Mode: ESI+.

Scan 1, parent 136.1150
>50% | 121.0886 120.0797 [C8H10N+ loss of CH4]
20-50% | 134.0959 106.0643 [C7H8N+ loss of C2H6]
5-20% | 108.0808 [C7H10N+ loss of C2H4] 136.1133 [C9H14N+ (precursor)] 105.0735 91.0493 122.0914 93.0686 [C7H9+ loss of C2H5N] 105.0593 132.0826 122.9992 119.0713 121.0383 116.9332
Result: Composition C9H14N+; not identified further. tR 799 s.

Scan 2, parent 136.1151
>50% | 121.0896
20-50% | 91.0536 [C7H7+ loss of C2H7N] 106.0620
5-20% | 93.0666 122.0805 134.0971 120.0823 [C8H10N+ loss of CH4] 118.0636 98.1236
Result: Composition C9H14N+; not identified further. tR 405 s.

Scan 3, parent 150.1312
>50% | 135.1036
20-50% | 134.0965 [C9H12N+ loss of CH4] 150.1280 [C10H16N+ (precursor)]
5-20% | 136.1102 [C9H14N+ loss of CH2] 120.0798 [C8H10N+ loss of C2H6] 107.0699 138.1010 119.0687 116.9364 91.0540 [C7H7+ loss of C3H9N] 137.1135
<5% | 108.0794 [C7H10N+ loss of C3H6] 103.0535 105.0552 134.9455 117.1377 122.1025 117.0710 148.1156 115.0513 133.9901 121.0858 100.9550 93.0549 106.0654 93.0705 114.9104
Result: Composition C10H16N+; not identified further. tR 192 s.

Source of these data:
Organism: Acropora yongei
Mass spectrometer: maXis
Material: coral tissue extract
Method: C18 UPLC, positive ESI, maXis Q-TOF
Extract: 70% methanol
Dataset: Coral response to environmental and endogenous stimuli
